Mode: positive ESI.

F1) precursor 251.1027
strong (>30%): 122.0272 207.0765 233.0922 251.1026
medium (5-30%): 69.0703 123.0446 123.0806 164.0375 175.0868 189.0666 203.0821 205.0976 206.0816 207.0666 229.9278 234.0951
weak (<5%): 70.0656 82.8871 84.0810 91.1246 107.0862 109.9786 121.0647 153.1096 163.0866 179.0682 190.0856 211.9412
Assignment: The ion is C12H15N2O4+. RT 1.9 min.
Fragment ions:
  69.0703 C5H9+
  70.0656 C4H8N+
  84.0810 C5H10N+
  107.0862 C8H11+
  121.0647 C8H9O+
  123.0446 C7H7O2+
  123.0806 C8H11O+
  163.0866 C9H11N2O+ (C3H4O3 lost)
  175.0868 C10H11N2O+ (C2H4O3 lost)
  189.0666 C10H9N2O2+ (C2H6O2 lost)
  190.0856 C11H12NO2+ (CH3NO2 lost)
  203.0821 C11H11N2O2+ (CH4O2 lost)
  205.0976 C11H13N2O2+ (CH2O2 lost)
  206.0816 C11H12NO3+ (CH3NO lost)
  207.0765 C10H11N2O3+ (C2H4O lost)
  233.0922 C12H13N2O3+ (H2O lost)
  251.1026 precursor

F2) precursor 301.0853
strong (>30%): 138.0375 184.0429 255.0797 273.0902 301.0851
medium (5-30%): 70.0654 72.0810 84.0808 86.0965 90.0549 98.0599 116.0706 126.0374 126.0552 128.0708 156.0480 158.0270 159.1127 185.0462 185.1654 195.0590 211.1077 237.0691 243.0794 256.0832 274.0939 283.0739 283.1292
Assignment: The ion is C12H17N2O5S+. RT 1.0 min.
Fragment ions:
  70.0654 C4H8N+
  72.0810 C4H10N+
  84.0808 C5H10N+
  86.0965 C5H12N+
  90.0549 C3H8NO2+
  98.0599 C5H8NO+
  116.0706 C5H10NO2+
  126.0374 C6H8NS+
  126.0552 C6H8NO2+
  128.0708 C6H10NO2+
  138.0375 C7H8NS+
  156.0480 C7H10NOS+
  158.0270 C6H8NO2S+
  184.0429 C8H10NO2S+
  195.0590 C9H11N2OS+
  211.1077 C10H15N2O3+ (C2H2O2S lost)
  237.0691 C11H13N2O2S+ (CH2O2 + H2O lost)
  243.0794 C10H15N2O3S+ (C2H2O2 lost)
  255.0797 C11H15N2O3S+ (CH2O2 lost)
  273.0902 C11H17N2O4S+ (CO lost)
  301.0851 precursor

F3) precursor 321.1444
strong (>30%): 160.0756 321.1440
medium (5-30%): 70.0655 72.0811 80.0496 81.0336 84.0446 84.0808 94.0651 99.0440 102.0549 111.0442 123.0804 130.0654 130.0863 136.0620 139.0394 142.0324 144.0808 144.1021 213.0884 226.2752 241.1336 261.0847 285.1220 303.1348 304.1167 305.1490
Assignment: Likely formula C16H20N2O5 ([M+H]+, ion C16H21N2O5+). RT 0.9 min.
Ranked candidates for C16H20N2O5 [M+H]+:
  O=C(O)CCCC(NCCc1c[nH]c2ccc(O)cc12)C(=O)O (in silico), p=0.13
  O=C(O)CCC(O)CC(=O)NCCc1c[nH]c2ccc(O)cc12 (in silico), p=0.03
  CC(O)(CC(=O)O)CC(=O)NCCc1c[nH]c2ccc(O)cc12 (in silico), p=0.03
  something else, p=0.81
Fragment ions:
  70.0655 C4H8N+
  72.0811 C4H10N+
  80.0496 C5H6N+
  81.0336 C5H5O+
  84.0446 C4H6NO+
  84.0808 C5H10N+
  94.0651 C6H8N+
  99.0440 C5H7O2+
  102.0549 C4H8NO2+
  111.0442 C6H7O2+
  123.0804 C8H11O+
  130.0654 C9H8N+
  130.0863 C6H12NO2+
  139.0394 C7H7O3+
  144.0808 C10H10N+
  144.1021 C7H14NO2+
  160.0756 C10H10NO+
  241.1336 C15H17N2O+ (CH4O4 lost)
  303.1348 C16H19N2O4+ (H2O lost)
  321.1440 precursor

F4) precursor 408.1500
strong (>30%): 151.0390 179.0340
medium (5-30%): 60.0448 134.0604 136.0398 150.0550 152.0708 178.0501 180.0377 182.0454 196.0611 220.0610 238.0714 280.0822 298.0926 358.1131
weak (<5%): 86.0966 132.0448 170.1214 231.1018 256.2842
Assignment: The ion is C16H26NO11+. Likely class: Organooxygen compounds. RT 1.2 min.
Fragment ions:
  60.0448 C2H6NO+
  86.0966 C5H12N+
  132.0448 C8H6NO+
  134.0604 C8H8NO+
  136.0398 C7H6NO2+
  150.0550 C8H8NO2+
  151.0390 C8H7O3+
  152.0708 C8H10NO2+
  178.0501 C9H8NO3+
  179.0340 C9H7O4+
  182.0454 C8H8NO4+
  196.0611 C9H10NO4+
  220.0610 C11H10NO4+
  231.1018 C14H15O3+
  280.0822 C13H14NO6+
  298.0926 C13H16NO7+
  358.1131 C15H20NO9+ (CH6O2 lost)

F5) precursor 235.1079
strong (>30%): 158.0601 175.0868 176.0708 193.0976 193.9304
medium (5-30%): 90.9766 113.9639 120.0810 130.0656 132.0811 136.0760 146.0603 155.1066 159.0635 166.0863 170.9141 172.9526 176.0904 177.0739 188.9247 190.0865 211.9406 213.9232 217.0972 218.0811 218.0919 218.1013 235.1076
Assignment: Likely formula C12H14N2O3 ([M+H]+, ion C12H15N2O3+). RT 1.0 min.
Fragment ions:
  120.0810 C8H10N+
  130.0656 C9H8N+
  132.0811 C9H10N+
  136.0760 C8H10NO+ (C4H5NO2 lost)
  146.0603 C9H8NO+ (C3H7NO2 lost)
  158.0601 C10H8NO+ (C2H7NO2 lost)
  166.0863 C9H12NO2+ (C3H3NO lost)
  175.0868 C10H11N2O+ (C2H4O2 lost)
  176.0708 C10H10NO2+ (C2H5NO lost)
  190.0865 C11H12NO2+ (CH3NO lost)
  193.0976 C10H13N2O2+ (C2H2O lost)
  217.0972 C12H13N2O2+ (H2O lost)
  218.0811 C12H12NO3+ (NH3 lost)
  235.1076 precursor

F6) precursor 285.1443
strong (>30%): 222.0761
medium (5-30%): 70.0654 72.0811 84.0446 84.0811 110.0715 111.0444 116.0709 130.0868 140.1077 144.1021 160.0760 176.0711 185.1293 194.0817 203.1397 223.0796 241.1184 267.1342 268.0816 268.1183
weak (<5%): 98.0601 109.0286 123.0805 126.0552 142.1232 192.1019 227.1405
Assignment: Likely formula C13H17NO5 ([M+NH4]+, ion C13H21N2O5+). RT 0.9 min.
Fragment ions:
  70.0654 C4H8N+
  72.0811 C4H10N+
  84.0446 C4H6NO+
  84.0811 C5H10N+
  98.0601 C5H8NO+
  109.0286 C6H5O2+
  111.0444 C6H7O2+
  116.0709 C5H10NO2+
  123.0805 C8H11O+
  126.0552 C6H8NO2+
  130.0868 C6H12NO2+
  140.1077 C8H14NO+
  142.1232 C8H16NO+
  144.1021 C7H14NO2+
  160.0760 C10H10NO+
  176.0711 C10H10NO2+
  185.1293 C9H17N2O2+
  192.1019 C11H14NO2+ (C2H7NO3 lost)
  194.0817 C10H12NO3+ (C3H9NO2 lost)
  203.1397 C9H19N2O3+ (C4H2O2 lost)
  222.0761 C11H12NO4+ (C2H9NO lost)
  241.1184 C11H17N2O4+ (C2H4O lost)
  267.1342 C13H19N2O4+ (H2O lost)
  268.1183 C13H18NO5+ (NH3 lost)

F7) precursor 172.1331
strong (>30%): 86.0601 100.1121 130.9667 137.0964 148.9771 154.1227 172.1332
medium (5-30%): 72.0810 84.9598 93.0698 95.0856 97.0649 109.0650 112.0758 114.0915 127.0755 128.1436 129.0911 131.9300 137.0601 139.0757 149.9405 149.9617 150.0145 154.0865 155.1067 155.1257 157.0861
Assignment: The ion is C9H18NO2+. Possibly formed in the source. RT 1.1 min.
Fragment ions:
  72.0810 C4H10N+
  86.0601 C4H8NO+ (C5H10O lost)
  93.0698 C7H9+ (C2H9NO2 lost)
  95.0856 C7H11+ (C2H7NO2 lost)
  97.0649 C6H9O+ (C3H9NO lost)
  100.1121 C6H14N+ (C3H4O2 lost)
  109.0650 C7H9O+ (C2H9NO lost)
  112.0758 C6H10NO+ (C3H8O lost)
  114.0915 C6H12NO+ (C3H6O lost)
  127.0755 C7H11O2+ (C2H7N lost)
  128.1436 C8H18N+ (CO2 lost)
  129.0911 C7H13O2+ (C2H5N lost)
  137.0964 C9H13O+ (H2O + NH3 lost)
  154.1227 C9H16NO+ (H2O lost)
  155.1067 C9H15O2+ (NH3 lost)
  172.1332 precursor

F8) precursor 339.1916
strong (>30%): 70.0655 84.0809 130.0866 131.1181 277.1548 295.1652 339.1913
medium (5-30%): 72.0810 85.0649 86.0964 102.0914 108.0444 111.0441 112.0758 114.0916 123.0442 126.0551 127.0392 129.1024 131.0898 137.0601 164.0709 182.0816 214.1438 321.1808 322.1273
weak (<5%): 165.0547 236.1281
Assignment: Likely formula C17H26N2O5 ([M+H]+, ion C17H27N2O5+). RT 2.0 min.
Fragment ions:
  70.0655 C4H8N+
  72.0810 C4H10N+
  84.0809 C5H10N+
  85.0649 C5H9O+
  86.0964 C5H12N+
  102.0914 C5H12NO+
  108.0444 C6H6NO+
  111.0441 C6H7O2+
  112.0758 C6H10NO+
  114.0916 C6H12NO+
  123.0442 C7H7O2+
  126.0551 C6H8NO2+
  127.0392 C6H7O3+
  129.1024 C6H13N2O+
  130.0866 C6H12NO2+
  131.1181 C6H15N2O+
  137.0601 C8H9O2+
  164.0709 C9H10NO2+
  165.0547 C9H9O3+
  182.0816 C9H12NO3+
  214.1438 C11H20NO3+
  236.1281 C13H18NO3+
  277.1548 C15H21N2O3+ (C2H6O2 lost)
  295.1652 C15H23N2O4+ (C2H4O lost)
  321.1808 C17H25N2O4+ (H2O lost)
  339.1913 precursor

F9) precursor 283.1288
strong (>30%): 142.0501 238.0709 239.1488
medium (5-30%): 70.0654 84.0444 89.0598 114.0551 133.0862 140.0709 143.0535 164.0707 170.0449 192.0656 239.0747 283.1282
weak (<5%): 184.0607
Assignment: The ion is C13H19N2O5+. RT 1.1 min.
Fragment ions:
  70.0654 C4H8N+
  84.0444 C4H6NO+
  89.0598 C4H9O2+
  114.0551 C5H8NO2+
  133.0862 C6H13O3+
  140.0709 C7H10NO2+
  142.0501 C6H8NO3+
  164.0707 C9H10NO2+
  170.0449 C7H8NO4+
  184.0607 C8H10NO4+ (C5H9NO lost)
  192.0656 C10H10NO3+ (C3H9NO2 lost)
  238.0709 C11H12NO5+ (C2H7N lost)
  283.1282 precursor

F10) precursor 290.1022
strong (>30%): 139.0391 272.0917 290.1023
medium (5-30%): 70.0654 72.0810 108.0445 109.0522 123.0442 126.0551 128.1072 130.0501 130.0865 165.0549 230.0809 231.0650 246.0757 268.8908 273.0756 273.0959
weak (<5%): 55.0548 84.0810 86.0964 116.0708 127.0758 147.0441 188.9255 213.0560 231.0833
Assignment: The ion is C15H16NO5+. RT 1.8 min.
Fragment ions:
  55.0548 C4H7+
  70.0654 C4H8N+
  72.0810 C4H10N+
  84.0810 C5H10N+
  108.0445 C6H6NO+
  109.0522 C6H7NO+•
  116.0708 C5H10NO2+
  123.0442 C7H7O2+
  126.0551 C6H8NO2+
  127.0758 C7H11O2+
  130.0501 C5H8NO3+
  139.0391 C7H7O3+
  147.0441 C9H7O2+
  165.0549 C9H9O3+
  230.0809 C13H12NO3+ (C2H4O2 lost)
  231.0650 C13H11O4+ (C2H5NO lost)
  246.0757 C13H12NO4+ (C2H4O lost)
  272.0917 C15H14NO4+ (H2O lost)
  273.0756 C15H13O5+ (NH3 lost)
  290.1023 precursor

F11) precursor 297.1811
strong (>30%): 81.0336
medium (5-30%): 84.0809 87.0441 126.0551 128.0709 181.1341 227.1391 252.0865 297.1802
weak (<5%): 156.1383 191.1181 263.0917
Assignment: The ion is C15H25N2O4+. RT 1.6 min.
Ranked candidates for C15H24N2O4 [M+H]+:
  CCCC(=O)NC(CCCCNCc1ccco1)C(=O)O (in silico), p=0.14
  something else, p=0.86
Fragment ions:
  81.0336 C5H5O+
  84.0809 C5H10N+
  87.0441 C4H7O2+
  126.0551 C6H8NO2+
  128.0709 C6H10NO2+
  156.1383 C9H18NO+
  181.1341 C10H17N2O+
  191.1181 C11H15N2O+
  227.1391 C11H19N2O3+ (C4H6O lost)
  297.1802 precursor

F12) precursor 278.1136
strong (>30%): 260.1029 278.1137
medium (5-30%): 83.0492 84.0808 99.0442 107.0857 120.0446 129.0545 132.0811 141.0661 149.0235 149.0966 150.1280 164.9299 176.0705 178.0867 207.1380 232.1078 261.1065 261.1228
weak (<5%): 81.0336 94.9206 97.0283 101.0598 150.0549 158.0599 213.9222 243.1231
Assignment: The ion is C13H16N3O4+. RT 1.8 min.
Fragment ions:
  81.0336 C5H5O+
  83.0492 C5H7O+
  84.0808 C5H10N+
  97.0283 C5H5O2+
  99.0442 C5H7O2+
  101.0598 C5H9O2+
  107.0857 C8H11+
  120.0446 C7H6NO+
  129.0545 C6H9O3+
  132.0811 C9H10N+
  141.0661 C6H9N2O2+
  149.0235 C8H5O3+
  149.0966 C10H13O+
  150.0549 C8H8NO2+
  150.1280 C10H16N+
  158.0599 C10H8NO+
  176.0705 C10H10NO2+
  178.0867 C10H12NO2+
  232.1078 C12H14N3O2+ (CH2O2 lost)
  260.1029 C13H14N3O3+ (H2O lost)
  278.1137 precursor

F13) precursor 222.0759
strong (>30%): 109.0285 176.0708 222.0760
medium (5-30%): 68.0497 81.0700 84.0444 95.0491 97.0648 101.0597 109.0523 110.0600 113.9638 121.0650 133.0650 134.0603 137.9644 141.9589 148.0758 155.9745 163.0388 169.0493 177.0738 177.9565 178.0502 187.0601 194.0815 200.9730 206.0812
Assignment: The ion is C11H12NO4+. RT 0.9 min.
Fragment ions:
  68.0497 C4H6N+
  81.0700 C6H9+
  84.0444 C4H6NO+
  95.0491 C6H7O+
  97.0648 C6H9O+
  101.0597 C5H9O2+
  109.0285 C6H5O2+
  110.0600 C6H8NO+
  121.0650 C8H9O+
  133.0650 C9H9O+ (C2H3NO3 lost)
  134.0603 C8H8NO+ (C3H4O3 lost)
  148.0758 C9H10NO+ (C2H2O3 lost)
  163.0388 C9H7O3+ (C2H5NO lost)
  169.0493 C8H9O4+ (C3H3N lost)
  176.0708 C10H10NO2+ (CH2O2 lost)
  178.0502 C9H8NO3+ (C2H4O lost)
  194.0815 C10H12NO3+ (CO lost)
  222.0760 precursor

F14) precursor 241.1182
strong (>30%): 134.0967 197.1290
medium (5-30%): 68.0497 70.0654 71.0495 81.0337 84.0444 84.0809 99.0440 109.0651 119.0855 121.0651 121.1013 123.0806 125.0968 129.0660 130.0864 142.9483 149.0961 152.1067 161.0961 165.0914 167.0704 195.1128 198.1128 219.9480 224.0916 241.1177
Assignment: The ion is C11H17N2O4+. RT 1.7 min.
Ranked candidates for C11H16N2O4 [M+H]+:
  CC=CC=CC(=O)NC(CCC(N)=O)C(=O)O, p=0.29
  something else, p=0.71
Fragment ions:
  68.0497 C4H6N+
  70.0654 C4H8N+
  71.0495 C4H7O+
  81.0337 C5H5O+
  84.0444 C4H6NO+
  84.0809 C5H10N+
  99.0440 C5H7O2+
  109.0651 C7H9O+
  119.0855 C9H11+
  121.0651 C8H9O+
  121.1013 C9H13+
  123.0806 C8H11O+
  125.0968 C8H13O+
  129.0660 C5H9N2O2+
  130.0864 C6H12NO2+
  134.0967 C9H12N+
  149.0961 C10H13O+ (CH4N2O3 lost)
  152.1067 C9H14NO+ (C2H3NO3 lost)
  165.0914 C10H13O2+ (CH4N2O2 lost)
  167.0704 C9H11O3+ (C2H6N2O lost)
  195.1128 C10H15N2O2+ (CH2O2 lost)
  197.1290 C10H17N2O2+ (CO2 lost)
  198.1128 C10H16NO3+ (HNCO lost)
  224.0916 C11H14NO4+ (NH3 lost)
  241.1177 precursor

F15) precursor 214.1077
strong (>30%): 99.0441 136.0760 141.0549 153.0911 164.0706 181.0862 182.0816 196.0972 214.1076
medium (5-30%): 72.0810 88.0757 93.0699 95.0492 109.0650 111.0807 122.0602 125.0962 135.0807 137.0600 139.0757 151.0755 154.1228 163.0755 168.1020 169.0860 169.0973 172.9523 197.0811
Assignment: The ion is C10H16NO4+. RT 1.8 min.
Fragment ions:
  72.0810 C4H10N+
  88.0757 C4H10NO+
  93.0699 C7H9+
  95.0492 C6H7O+
  99.0441 C5H7O2+
  109.0650 C7H9O+
  111.0807 C7H11O+
  122.0602 C7H8NO+ (C3H8O3 lost)
  125.0962 C8H13O+ (C2H3NO3 lost)
  135.0807 C9H11O+ (CH5NO3 lost)
  136.0760 C8H10NO+ (C2H6O3 lost)
  137.0600 C8H9O2+ (C2H7NO2 lost)
  139.0757 C8H11O2+ (C2H5NO2 lost)
  141.0549 C7H9O3+ (C3H7NO lost)
  151.0755 C9H11O2+ (CH5NO2 lost)
  153.0911 C9H13O2+ (CH3NO2 lost)
  164.0706 C9H10NO2+ (CH6O2 lost)
  168.1020 C9H14NO2+ (CH2O2 lost)
  169.0860 C9H13O3+ (CH3NO lost)
  182.0816 C9H12NO3+ (CH4O lost)
  196.0972 C10H14NO3+ (H2O lost)
  197.0811 C10H13O4+ (NH3 lost)
  214.1076 precursor

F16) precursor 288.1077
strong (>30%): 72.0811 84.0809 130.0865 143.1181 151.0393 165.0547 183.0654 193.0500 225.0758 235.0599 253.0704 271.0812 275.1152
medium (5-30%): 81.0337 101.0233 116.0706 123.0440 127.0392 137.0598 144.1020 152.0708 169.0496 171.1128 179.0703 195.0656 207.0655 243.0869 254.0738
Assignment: The ion is C12H18NO7+. RT 0.9 min.
Fragment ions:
  81.0337 C5H5O+
  101.0233 C4H5O3+
  123.0440 C7H7O2+
  127.0392 C6H7O3+
  137.0598 C8H9O2+
  151.0393 C8H7O3+
  152.0708 C8H10NO2+
  165.0547 C9H9O3+
  169.0496 C8H9O4+
  179.0703 C10H11O3+
  183.0654 C9H11O4+
  193.0500 C10H9O4+ (C2H9NO3 lost)
  195.0656 C10H11O4+ (C2H7NO3 lost)
  207.0655 C11H11O4+ (CH7NO3 lost)
  225.0758 C11H13O5+ (CH5NO2 lost)
  235.0599 C12H11O5+ (2 H2O + NH3 lost)
  243.0869 C11H15O6+ (CH3NO lost)
  253.0704 C12H13O6+ (H2O + NH3 lost)
  271.0812 C12H15O7+ (NH3 lost)

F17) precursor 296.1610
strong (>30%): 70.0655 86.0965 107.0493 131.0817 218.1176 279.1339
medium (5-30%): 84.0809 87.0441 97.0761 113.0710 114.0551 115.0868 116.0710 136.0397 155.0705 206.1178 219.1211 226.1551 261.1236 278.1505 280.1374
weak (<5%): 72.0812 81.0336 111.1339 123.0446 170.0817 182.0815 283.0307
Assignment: The ion is C14H22N3O4+. RT 1.3 min.
Fragment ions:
  70.0655 C4H8N+
  72.0812 C4H10N+
  81.0336 C5H5O+
  84.0809 C5H10N+
  86.0965 C5H12N+
  87.0441 C4H7O2+
  97.0761 C5H9N2+
  107.0493 C7H7O+
  113.0710 C5H9N2O+
  114.0551 C5H8NO2+
  115.0868 C5H11N2O+
  116.0710 C5H10NO2+
  123.0446 C7H7O2+
  131.0817 C5H11N2O2+
  136.0397 C7H6NO2+
  155.0705 C8H11O3+
  170.0817 C8H12NO3+
  182.0815 C9H12NO3+
  206.1178 C12H16NO2+ (C2H6N2O2 lost)
  218.1176 C13H16NO2+ (CH6N2O2 lost)
  226.1551 C11H20N3O2+ (C3H2O2 lost)
  261.1236 C14H17N2O3+ (H2O + NH3 lost)
  278.1505 C14H20N3O3+ (H2O lost)
  279.1339 C14H19N2O4+ (NH3 lost)

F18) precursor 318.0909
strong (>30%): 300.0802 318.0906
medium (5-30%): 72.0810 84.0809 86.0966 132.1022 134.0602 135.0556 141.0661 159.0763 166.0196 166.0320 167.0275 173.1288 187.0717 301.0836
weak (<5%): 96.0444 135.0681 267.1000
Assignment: Likely formula C15H15N3O3S ([M+H]+, ion C15H16N3O3S+). Likely class: Benzimidazoles. RT 0.8 min.
Ranked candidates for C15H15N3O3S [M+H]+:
  Cc1c(CSc2nc3ccc(O)cc3[nH]2)[nH]cc(CO)c1=O (in silico), p=0.10
  something else, p=0.90
Fragment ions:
  72.0810 C4H10N+
  84.0809 C5H10N+
  96.0444 C5H6NO+
  134.0602 C8H8NO+
  135.0556 C7H7N2O+
  141.0661 C6H9N2O2+
  159.0763 C6H11N2O3+
  166.0196 C7H6N2OS+•
  166.0320 C8H8NOS+
  167.0275 C7H7N2OS+
  300.0802 C15H14N3O2S+ (H2O lost)
  318.0906 precursor

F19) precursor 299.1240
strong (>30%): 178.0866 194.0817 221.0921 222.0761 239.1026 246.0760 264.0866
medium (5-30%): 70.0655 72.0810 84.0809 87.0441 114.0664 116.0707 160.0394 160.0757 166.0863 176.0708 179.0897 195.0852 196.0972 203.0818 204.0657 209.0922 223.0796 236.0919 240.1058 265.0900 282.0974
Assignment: The ion is C13H19N2O6+. RT 0.8 min.
Fragment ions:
  70.0655 C4H8N+
  72.0810 C4H10N+
  84.0809 C5H10N+
  87.0441 C4H7O2+
  116.0707 C5H10NO2+
  160.0394 C9H6NO2+
  160.0757 C10H10NO+
  166.0863 C9H12NO2+
  176.0708 C10H10NO2+
  178.0866 C10H12NO2+
  194.0817 C10H12NO3+
  196.0972 C10H14NO3+
  203.0818 C11H11N2O2+ (C2H8O4 lost)
  204.0657 C11H10NO3+ (C2H9NO3 lost)
  209.0922 C10H13N2O3+ (C3H6O3 lost)
  221.0921 C11H13N2O3+ (C2H6O3 lost)
  222.0761 C11H12NO4+ (C2H7NO2 lost)
  236.0919 C12H14NO4+ (CH5NO2 lost)
  239.1026 C11H15N2O4+ (C2H4O2 lost)
  246.0760 C13H12NO4+ (2 H2O + NH3 lost)
  264.0866 C13H14NO5+ (H2O + NH3 lost)
  282.0974 C13H16NO6+ (NH3 lost)

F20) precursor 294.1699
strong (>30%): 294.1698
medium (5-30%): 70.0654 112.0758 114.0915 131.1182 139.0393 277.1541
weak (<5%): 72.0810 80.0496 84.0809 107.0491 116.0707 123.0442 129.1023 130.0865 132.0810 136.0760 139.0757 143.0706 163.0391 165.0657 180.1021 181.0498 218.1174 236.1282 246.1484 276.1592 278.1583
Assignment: The ion is C16H24NO4+. RT 2.0 min.
Fragment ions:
  70.0654 C4H8N+
  72.0810 C4H10N+
  80.0496 C5H6N+
  84.0809 C5H10N+
  107.0491 C7H7O+
  112.0758 C6H10NO+
  114.0915 C6H12NO+
  116.0707 C5H10NO2+
  123.0442 C7H7O2+
  130.0865 C6H12NO2+
  132.0810 C9H10N+
  136.0760 C8H10NO+
  139.0393 C7H7O3+
  139.0757 C8H11O2+
  143.0706 C7H11O3+
  163.0391 C9H7O3+
  180.1021 C10H14NO2+
  181.0498 C9H9O4+
  218.1174 C13H16NO2+ (C3H8O2 lost)
  236.1282 C13H18NO3+ (C3H6O lost)
  246.1484 C15H20NO2+ (CH4O2 lost)
  276.1592 C16H22NO3+ (H2O lost)
  294.1698 precursor

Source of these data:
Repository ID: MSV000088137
